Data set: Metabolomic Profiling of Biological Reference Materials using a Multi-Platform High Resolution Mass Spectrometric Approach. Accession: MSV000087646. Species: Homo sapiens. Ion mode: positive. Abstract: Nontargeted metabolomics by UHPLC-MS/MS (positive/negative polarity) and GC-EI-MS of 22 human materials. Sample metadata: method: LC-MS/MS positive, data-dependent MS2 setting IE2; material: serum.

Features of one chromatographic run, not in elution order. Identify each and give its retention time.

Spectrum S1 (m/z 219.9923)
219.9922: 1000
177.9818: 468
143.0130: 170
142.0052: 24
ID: C8H8Cl2NO2+; most likely C8H7Cl2NO2 as [M+H]+. No structure assigned. RT = 669 s.
Peak assignments: 142.0052: C6H5ClNO+ loss of C2H3ClO; 143.0130: C6H6ClNO+•; 177.9818: C6H6Cl2NO+ loss of C2H2O; 219.9922: precursor
Structure candidates for C8H7Cl2NO2 [M+H]+, most likely first: N-(3,5-dichloro-4-hydroxyphenyl)acetamide, CC(=O)Nc1cc(Cl)c(O)c(Cl)c1: 0.46; N-(2,5-dichloro-4-hydroxyphenyl)acetamide, CC(=O)Nc1cc(Cl)c(O)cc1Cl: 0.03; not listed: 0.51

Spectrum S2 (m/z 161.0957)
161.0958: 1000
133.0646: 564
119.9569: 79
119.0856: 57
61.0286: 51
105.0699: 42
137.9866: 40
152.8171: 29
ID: Composition C11H13O+; not identified further. RT = 720 s.
Peak assignments: 105.0699: C8H9+ loss of C3H4O; 119.0856: C9H11+ loss of C2H2O; 133.0646: C9H9O+ loss of C2H4; 161.0958: precursor
Structure candidates for C11H14O2 [M+H-H2O]+, most likely first: Ethyl 3-phenylpropionate, CCOC(=O)CCc1ccccc1: 0.15; 1-[4-(1-hydroxypropyl)phenyl]ethanone, CCC(O)c1ccc(C(C)=O)cc1: 0.05; 3-(4-ethylphenyl)propanoic Acid, CCc1ccc(CCC(=O)O)cc1: 0.03; not listed: 0.77

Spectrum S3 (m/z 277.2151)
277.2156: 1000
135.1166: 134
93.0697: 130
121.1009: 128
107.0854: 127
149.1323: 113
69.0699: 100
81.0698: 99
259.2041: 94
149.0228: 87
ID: Composition C18H29O2+; not identified further. RT = 819 s.
Peak assignments: 69.0699: C5H9+; 81.0698: C6H9+ loss of C12H20O2; 93.0697: C7H9+ loss of C11H20O2; 107.0854: C8H11+ loss of C10H18O2; 121.1009: C9H13+ loss of C9H16O2; 135.1166: C10H15+ loss of C8H14O2; 149.1323: C11H17+ loss of C7H12O2; 277.2156: precursor

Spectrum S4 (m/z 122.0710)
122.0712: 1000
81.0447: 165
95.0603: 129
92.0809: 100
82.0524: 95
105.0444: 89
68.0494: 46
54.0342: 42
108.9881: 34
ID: Composition C6H8N3+; not identified further. RT = 924 s.
Peak assignments: 54.0342: C3H4N+ loss of C3H4N2; 68.0494: C4H6N+ loss of C2H2N2; 81.0447: C4H5N2+ loss of C2H3N; 95.0603: C5H7N2+ loss of HCN; 105.0444: C6H5N2+ loss of NH3; 122.0712: precursor

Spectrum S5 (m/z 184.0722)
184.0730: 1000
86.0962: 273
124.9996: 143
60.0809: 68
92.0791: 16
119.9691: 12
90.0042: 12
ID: Phosphocholine, C[N+](C)(C)CCOP(=O)([O-])O; C5H15NO4P, [M]+. No standard was run. RT = 901 s.
Peak assignments: 60.0809: C3H10N+ protonated trimethylamine; 86.0962: C5H12N+ loss of H3PO4; 124.9996: C2H6O4P+ loss of C3H9N; 184.0730: precursor
Structure candidates for C5H14NO4P [M]+, most likely first: Phosphocholine, C[N+](C)(C)CCOP(=O)([O-])O: 0.95; not listed: 0.05

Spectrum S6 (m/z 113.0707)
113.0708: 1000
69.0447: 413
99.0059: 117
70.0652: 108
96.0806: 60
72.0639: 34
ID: Composition C5H9N2O+; not identified further. RT = 875 s.
Peak assignments: 69.0447: C3H5N2+ loss of C2H4O; 70.0652: C4H8N+ loss of HNCO; 113.0708: precursor
Structure candidates for C5H8N2O [M+H]+, most likely first: OCCn1ccnc1: 0.35; not listed: 0.65

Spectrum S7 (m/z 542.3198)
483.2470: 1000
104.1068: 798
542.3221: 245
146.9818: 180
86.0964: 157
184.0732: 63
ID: C26H50NNaO7P+; most likely C26H50NO7P as [M+Na]+. No structure assigned. Likely class: Glycerophospholipids. RT = 959 s.
Peak assignments: 86.0964: C5H12N+; 104.1068: C5H14NO+; 146.9818: C2H5NaO4P+; 483.2470: C23H41NaO7P+ loss of C3H9N; 542.3221: precursor

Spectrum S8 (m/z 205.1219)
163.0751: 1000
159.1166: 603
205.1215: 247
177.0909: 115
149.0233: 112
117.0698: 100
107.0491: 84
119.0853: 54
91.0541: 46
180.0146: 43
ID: Composition C13H17O2+; not identified further. Likely class: Phenylpropanoic acids. RT = 733 s.
Peak assignments: 91.0541: C7H7+ loss of C6H10O2; 107.0491: C7H7O+ loss of C6H10O; 117.0698: C9H9+ loss of C4H8O2; 119.0853: C9H11+ loss of C4H6O2; 159.1166: C12H15+ loss of CH2O2; 163.0751: C10H11O2+ loss of C3H6; 177.0909: C11H13O2+ loss of C2H4; 205.1215: precursor

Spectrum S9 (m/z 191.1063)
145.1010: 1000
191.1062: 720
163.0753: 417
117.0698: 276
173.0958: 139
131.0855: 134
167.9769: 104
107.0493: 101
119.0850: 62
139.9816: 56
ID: Composition C12H15O2+; not identified further. RT = 738 s.
Peak assignments: 107.0493: C7H7O+ loss of C5H8O; 117.0698: C9H9+ loss of C3H6O2; 119.0850: C9H11+ loss of C3H4O2; 131.0855: C10H11+ loss of C2H4O2; 145.1010: C11H13+ loss of CH2O2; 163.0753: C10H11O2+ loss of C2H4; 173.0958: C12H13O+ loss of H2O; 191.1062: precursor

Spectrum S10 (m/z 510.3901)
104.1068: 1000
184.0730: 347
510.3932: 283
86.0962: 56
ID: LPC O-18:0, C26H56NO6P, [M+H]+ (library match). Branching and the place of the chain on the backbone are not determined. RT = 933 s.
Peak assignments: 86.0962: C5H12N+; 104.1068: C5H14NO+; 184.0730: C5H15NO4P+; 510.3932: precursor

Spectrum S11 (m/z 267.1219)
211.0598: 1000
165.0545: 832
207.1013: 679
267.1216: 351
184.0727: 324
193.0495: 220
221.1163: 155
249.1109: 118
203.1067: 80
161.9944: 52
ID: Level 4: C14H18O5 | [M+H]+. RT = 737 s.
Peak assignments: 165.0545: C9H9O3+ loss of C5H10O2; 184.0727: C9H12O4+•; 193.0495: C10H9O4+ loss of C4H10O; 203.1067: C13H15O2+ loss of CH2O2 + H2O; 207.1013: C12H15O3+ loss of C2H4O2; 211.0598: C10H11O5+ loss of C4H8; 221.1163: C13H17O3+ loss of CH2O2; 249.1109: C14H17O4+ loss of H2O; 267.1216: precursor

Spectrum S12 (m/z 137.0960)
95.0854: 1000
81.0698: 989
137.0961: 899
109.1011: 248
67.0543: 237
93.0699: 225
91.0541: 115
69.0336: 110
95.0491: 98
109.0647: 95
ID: Composition C9H13O+; not identified further. RT = 661 s.
Peak assignments: 67.0543: C5H7+ loss of C4H6O; 69.0336: C4H5O+ loss of C5H8; 81.0698: C6H9+ loss of C3H4O; 91.0541: C7H7+ loss of C2H6O; 93.0699: C7H9+ loss of C2H4O; 95.0491: C6H7O+ loss of C3H6; 95.0854: C7H11+ loss of C2H2O; 109.0647: C7H9O+ loss of C2H4; 109.1011: C8H13+ loss of CO; 137.0961: precursor
Structure candidates for C9H12O [M+H]+, most likely first: 4-Ethyl-2-methylphenol, CCc1ccc(O)c(C)c1: 0.05; 2-Ethyl-6-methylphenol, CCc1cccc(C)c1O: 0.04; Cc1ccc(C(C)O)cc1: 0.04; 2-Ethyl-4-methylphenol, CCc1cc(C)ccc1O: 0.03; not listed: 0.84

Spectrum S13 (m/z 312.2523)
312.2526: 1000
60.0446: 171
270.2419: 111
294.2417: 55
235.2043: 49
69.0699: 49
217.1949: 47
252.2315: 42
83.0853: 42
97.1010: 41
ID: Composition C18H34NO3+; not identified further. RT = 876 s.
Peak assignments: 60.0446: C2H6NO+; 69.0699: C5H9+; 83.0853: C6H11+; 97.1010: C7H13+; 217.1949: C16H25+ loss of C2H9NO3; 252.2315: C16H30NO+ loss of C2H4O2; 270.2419: C16H32NO2+ loss of C2H2O; 294.2417: C18H32NO2+ loss of H2O; 312.2526: precursor

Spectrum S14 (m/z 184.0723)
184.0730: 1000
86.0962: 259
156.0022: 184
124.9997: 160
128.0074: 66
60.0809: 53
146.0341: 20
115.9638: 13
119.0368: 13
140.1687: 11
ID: Composition C5H15NO4P+; not identified further. RT = 736 s.
Peak assignments: 60.0809: C3H10N+ loss of C2H5O4P; 86.0962: C5H12N+ loss of H3PO4; 124.9997: C2H6O4P+ loss of C3H9N; 184.0730: precursor

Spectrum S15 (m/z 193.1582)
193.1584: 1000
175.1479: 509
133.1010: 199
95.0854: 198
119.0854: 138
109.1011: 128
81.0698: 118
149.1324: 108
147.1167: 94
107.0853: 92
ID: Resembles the [M+H-2H2O]+ spectrum of 12-Hydroxy lauric acid (O=C(O)CCCCCCCCCCCO, m/z 181.1587); the precursor differs by +C. Ion formula C13H21O+. RT = 818 s.
Peak assignments: 81.0698: C6H9+ loss of C7H12O; 95.0854: C7H11+ loss of C6H10O; 107.0853: C8H11+ loss of C5H10O; 109.1011: C8H13+ loss of C5H8O; 119.0854: C9H11+ loss of C4H10O; 133.1010: C10H13+ loss of C3H8O; 147.1167: C11H15+ loss of C2H6O; 149.1324: C11H17+ loss of C2H4O; 175.1479: C13H19+ loss of H2O; 193.1584: precursor

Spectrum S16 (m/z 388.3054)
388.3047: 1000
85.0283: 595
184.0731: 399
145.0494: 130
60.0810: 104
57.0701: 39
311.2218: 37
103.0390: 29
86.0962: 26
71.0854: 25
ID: CAR 14:0;O, C21H41NO5, [M+H]+; acylcarnitine by its class-specific fragments. The places of the oxygens and of any double bond are not determined. RT = 809 s.
Peak assignments: 57.0701: C4H9+; 60.0810: C3H10N+; 71.0854: C5H11+; 85.0283: C4H5O2+; 86.0962: C5H12N+; 103.0390: C4H7O3+; 145.0494: C6H9O4+; 184.0731: C9H12O4+•; 311.2218: C18H31O4+ loss of C3H11NO; 388.3047: precursor

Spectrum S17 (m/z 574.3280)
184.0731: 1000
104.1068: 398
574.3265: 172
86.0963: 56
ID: Composition C26H54ClNO8P+; not identified further. RT = 830 s.
Peak assignments: 86.0963: C5H12N+; 104.1068: C5H14NO+; 574.3265: precursor
Structure candidates for C26H54ClNO8P [M]+, most likely first: CCCCCCCCC(O)C(Cl)CCCCCCCC(=O)OC(CO)CO[P+]([O-])(O)OCC[N+](C)(C)C: 0.14; not listed: 0.86

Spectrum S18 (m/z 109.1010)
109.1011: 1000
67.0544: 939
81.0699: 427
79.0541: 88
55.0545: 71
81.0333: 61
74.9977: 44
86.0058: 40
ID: Composition C8H13+; not identified further. RT = 700 s.
Peak assignments: 55.0545: C4H7+ loss of C4H6; 67.0544: C5H7+ loss of C3H6; 79.0541: C6H7+ loss of C2H6; 81.0699: C6H9+ loss of C2H4; 109.1011: precursor

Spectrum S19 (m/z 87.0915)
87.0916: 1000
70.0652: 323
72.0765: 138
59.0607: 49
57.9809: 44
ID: C4H11N2+; most likely C4H10N2 as [M+H]+. No structure assigned. RT = 842 s.
Peak assignments: 59.0607: C2H7N2+ loss of C2H4; 70.0652: C4H8N+ loss of NH3; 87.0916: precursor
Structure candidates for C4H10N2 [M+H]+, most likely first: (propan-2-ylideneamino)methanamine, CC(C)=NCN: 0.26; 2-methylcyclopropane-1,1-diamine, CC1CC1(N)N: 0.08; but-2-ene-1,1-diamine, CC=CC(N)N: 0.03; not listed: 0.63

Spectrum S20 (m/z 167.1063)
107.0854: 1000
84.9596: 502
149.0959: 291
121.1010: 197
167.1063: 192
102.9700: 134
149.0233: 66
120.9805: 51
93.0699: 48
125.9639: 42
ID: Composition C10H15O2+; not identified further. RT = 765 s.
Peak assignments: 93.0699: C7H9+ loss of C3H6O2; 107.0854: C8H11+ loss of C2H4O2; 121.1010: C9H13+ loss of CH2O2; 149.0959: C10H13O+ loss of H2O; 167.1063: precursor

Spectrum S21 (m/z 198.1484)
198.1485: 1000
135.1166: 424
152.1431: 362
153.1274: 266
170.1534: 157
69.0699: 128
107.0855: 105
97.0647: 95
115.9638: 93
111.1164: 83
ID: Composition C11H20NO2+; not identified further. RT = 689 s.
Peak assignments: 69.0699: C5H9+ loss of C6H11NO2; 97.0647: C6H9O+ loss of C5H11NO; 107.0855: C8H11+ loss of C3H9NO2; 111.1164: C8H15+ loss of C3H5NO2; 135.1166: C10H15+ loss of CH5NO2; 152.1431: C10H18N+ loss of CH2O2; 153.1274: C10H17O+ loss of CH3NO; 170.1534: C10H20NO+ loss of CO; 198.1485: precursor

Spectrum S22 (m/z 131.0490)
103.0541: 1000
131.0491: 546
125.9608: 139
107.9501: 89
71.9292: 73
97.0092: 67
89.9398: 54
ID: Composition C9H7O+; not identified further. RT = 665 s.
Peak assignments: 103.0541: C8H7+ loss of CO; 131.0491: precursor
Structure candidates for C9H8O2 [M+H-H2O]+, most likely first: Cinnamic acid, O=C(O)C=Cc1ccccc1: 0.37; not listed: 0.63

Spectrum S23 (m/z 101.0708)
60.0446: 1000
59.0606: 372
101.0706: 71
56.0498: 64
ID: Composition C4H9N2O+; not identified further. RT = 910 s.
Peak assignments: 56.0498: C3H6N+ loss of CH3NO; 59.0606: C2H7N2+ loss of C2H2O; 60.0446: C2H6NO+ loss of C2H3N; 101.0706: precursor

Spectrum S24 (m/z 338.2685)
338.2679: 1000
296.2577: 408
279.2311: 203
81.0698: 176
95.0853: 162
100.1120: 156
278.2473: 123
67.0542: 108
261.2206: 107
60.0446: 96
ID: Composition C20H36NO3+; not identified further. RT = 824 s.
Peak assignments: 60.0446: C2H6NO+; 67.0542: C5H7+; 81.0698: C6H9+; 95.0853: C7H11+; 100.1120: C6H14N+; 261.2206: C18H29O+ loss of C2H7NO2; 278.2473: C18H32NO+ loss of C2H4O2; 279.2311: C18H31O2+ loss of C2H5NO; 296.2577: C18H34NO2+ loss of C2H2O; 338.2679: precursor

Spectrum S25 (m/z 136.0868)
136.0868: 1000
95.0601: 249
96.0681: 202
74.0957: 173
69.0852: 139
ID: Composition C7H10N3+; not identified further. RT = 917 s.
Peak assignments: 95.0601: C5H7N2+ loss of C2H3N; 136.0868: precursor

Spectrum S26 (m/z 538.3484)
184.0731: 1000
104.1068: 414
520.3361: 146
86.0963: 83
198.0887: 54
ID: [M+H]+ of LPC 18:1;O, C26H52NO8P. RT = 828 s.
Peak assignments: 86.0963: C5H12N+; 104.1068: C5H14NO+; 184.0731: C5H15NO4P+; 198.0887: C6H17NO4P+

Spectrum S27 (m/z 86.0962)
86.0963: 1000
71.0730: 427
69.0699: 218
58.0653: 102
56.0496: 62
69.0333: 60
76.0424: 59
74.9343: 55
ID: Composition C5H12N+; not identified further. Possibly formed in the source. RT = 784 s.
Peak assignments: 56.0496: C3H6N+ loss of C2H6; 58.0653: C3H8N+ loss of C2H4; 69.0699: C5H9+ loss of NH3; 86.0963: precursor

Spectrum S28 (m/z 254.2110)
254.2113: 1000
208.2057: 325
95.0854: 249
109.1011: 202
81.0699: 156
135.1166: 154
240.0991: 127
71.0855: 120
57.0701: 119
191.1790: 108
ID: Composition C15H28NO2+; not identified further. RT = 824 s.
Peak assignments: 57.0701: C4H9+ loss of C11H19NO2; 71.0855: C5H11+ loss of C10H17NO2; 81.0699: C6H9+ loss of C9H19NO2; 95.0854: C7H11+ loss of C8H17NO2; 109.1011: C8H13+ loss of C7H15NO2; 135.1166: C10H15+ loss of C5H13NO2; 191.1790: C14H23+ loss of CH5NO2; 208.2057: C14H26N+ loss of CH2O2; 254.2113: precursor

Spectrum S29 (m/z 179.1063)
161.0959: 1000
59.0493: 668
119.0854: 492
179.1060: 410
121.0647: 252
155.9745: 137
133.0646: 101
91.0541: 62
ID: C11H15O2+; most likely C11H14O2 as [M+H]+. No structure assigned. Likely class: Organooxygen compounds. RT = 715 s.
Peak assignments: 59.0493: C3H7O+ loss of C8H8O; 91.0541: C7H7+ loss of C4H8O2; 119.0854: C9H11+ loss of C2H4O2; 121.0647: C8H9O+ loss of C3H6O; 133.0646: C9H9O+ loss of C2H6O; 161.0959: C11H13O+ loss of H2O; 179.1060: precursor
Structure candidates for C11H14O2 [M+H]+, most likely first: 1-[4-(2-hydroxypropan-2-yl)phenyl]ethanone, CC(=O)c1ccc(C(C)(C)O)cc1: 0.31; 1-[3-(2-hydroxypropan-2-yl)phenyl]ethanone, CC(=O)c1cccc(C(C)(C)O)c1: 0.08; not listed: 0.61

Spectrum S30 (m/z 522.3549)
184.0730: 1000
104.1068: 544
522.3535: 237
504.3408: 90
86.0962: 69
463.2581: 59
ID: lysophosphatidylcholine; LPC 18:1; C26H52NO7P; [M+H]+. RT = 1078 s.
Peak assignments: 86.0962: C5H12N+; 104.1068: C5H14NO+; 184.0730: C5H15NO4P+; 522.3535: precursor
